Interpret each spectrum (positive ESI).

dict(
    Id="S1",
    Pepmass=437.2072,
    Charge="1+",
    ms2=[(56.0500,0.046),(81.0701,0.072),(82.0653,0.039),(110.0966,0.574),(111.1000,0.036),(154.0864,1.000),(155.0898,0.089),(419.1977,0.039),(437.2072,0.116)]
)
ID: Best ion formula, uncertain: C25H29N2O5+. Estimated probability 0.75. Observed at 3.4 min.
Annotated peaks: 56.0500 C3H6N+ | 81.0701 C6H9+ | 110.0966 C7H12N+ | 154.0864 C8H12NO2+ | 437.2072 C25H29N2O5+ (precursor)

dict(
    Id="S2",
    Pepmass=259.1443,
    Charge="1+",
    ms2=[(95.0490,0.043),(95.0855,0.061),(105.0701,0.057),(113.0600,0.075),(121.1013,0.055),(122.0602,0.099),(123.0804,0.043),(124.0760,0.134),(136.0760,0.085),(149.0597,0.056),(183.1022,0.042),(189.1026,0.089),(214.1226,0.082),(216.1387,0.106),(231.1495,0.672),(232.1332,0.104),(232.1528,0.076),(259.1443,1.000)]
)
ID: Best ion formula, uncertain: C15H19N2O2+. Estimated probability 0.80. Observed at 3.5 min.
Annotated peaks: 95.0490 C6H7O+ | 95.0855 C7H11+ | 105.0701 C8H9+ | 113.0600 C6H9O2+ | 121.1013 C9H13+ | 122.0602 C7H8NO+ | 123.0804 C8H11O+ | 124.0760 C7H10NO+ | 136.0760 C8H10NO+ | 149.0597 C9H9O2+ | 189.1026 C11H13N2O+ | 214.1226 C14H16NO+ | 216.1387 C14H18NO+ | 231.1495 C14H19N2O+ | 232.1332 C14H18NO2+ | 259.1443 C15H19N2O2+ (precursor)

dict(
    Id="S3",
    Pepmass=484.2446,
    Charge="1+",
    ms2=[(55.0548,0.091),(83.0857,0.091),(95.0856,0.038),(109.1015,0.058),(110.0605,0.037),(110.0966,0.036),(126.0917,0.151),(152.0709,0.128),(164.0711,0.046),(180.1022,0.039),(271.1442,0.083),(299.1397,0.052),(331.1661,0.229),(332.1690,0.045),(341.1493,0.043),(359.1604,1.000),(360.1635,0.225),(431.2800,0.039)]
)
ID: Composition C26H34N3O6+; not identified further. Likely class: Tetrapyrroles and derivatives. Estimated probability 0.98. Observed at 3.6 min.
Annotated peaks: 55.0548 C4H7+ | 83.0857 C6H11+ | 109.1015 C8H13+ | 126.0917 C7H12NO+ | 152.0709 C8H10NO2+ | 164.0711 C9H10NO2+ | 271.1442 C16H19N2O2+ | 299.1397 C17H19N2O3+ | 331.1661 C18H23N2O4+ | 341.1493 C19H21N2O4+ | 359.1604 C19H23N2O5+

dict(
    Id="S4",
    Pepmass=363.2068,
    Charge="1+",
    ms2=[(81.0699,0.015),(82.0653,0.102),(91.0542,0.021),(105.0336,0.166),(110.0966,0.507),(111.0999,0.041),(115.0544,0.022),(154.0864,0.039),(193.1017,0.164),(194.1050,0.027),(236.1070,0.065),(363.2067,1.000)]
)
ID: Level 2: Solifenacin | C23H26N2O2 | [M+H]+ | c12ccccc1CCN(C(=O)OC1CN3CCC1CC3)C2c1ccccc1. Class: Tetrahydroisoquinolines. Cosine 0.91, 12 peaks. Observed at 3.7 min.
Annotated peaks: 81.0699 C6H9+ | 82.0653 C5H8N+ | 91.0542 C7H7+ benzyl/tropylium | 105.0336 C7H5O+ | 110.0966 C7H12N+ from *C1CN2CCC1CC2 | 115.0544 C9H7+ | 154.0864 C8H12NO2+ from *C(=O)OC1CN2CCC1CC2 | 193.1017 C15H13+ | 236.1070 C16H14NO+ from *C(=O)N1CCc2ccccc2C1c1ccccc1 | 363.2067 C23H27N2O2+ (precursor)

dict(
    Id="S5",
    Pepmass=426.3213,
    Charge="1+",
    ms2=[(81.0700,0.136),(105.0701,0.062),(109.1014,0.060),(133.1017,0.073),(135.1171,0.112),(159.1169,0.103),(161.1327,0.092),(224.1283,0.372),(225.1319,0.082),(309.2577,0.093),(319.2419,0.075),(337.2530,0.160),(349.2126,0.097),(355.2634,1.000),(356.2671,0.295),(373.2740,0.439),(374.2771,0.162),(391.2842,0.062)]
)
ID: Composition C24H44NO5+; not identified further. Likely class: Steroids and steroid derivatives. Estimated probability 1.00. Observed at 3.8 min.
Annotated peaks: 81.0700 C6H9+ | 105.0701 C8H9+ | 109.1014 C8H13+ | 133.1017 C10H13+ | 135.1171 C10H15+ | 159.1169 C12H15+ | 161.1327 C12H17+ | 224.1283 C12H18NO3+ | 309.2577 C23H33+ | 337.2530 C24H33O+ | 355.2634 C24H35O2+ | 373.2740 C24H37O3+ | 391.2842 C24H39O4+
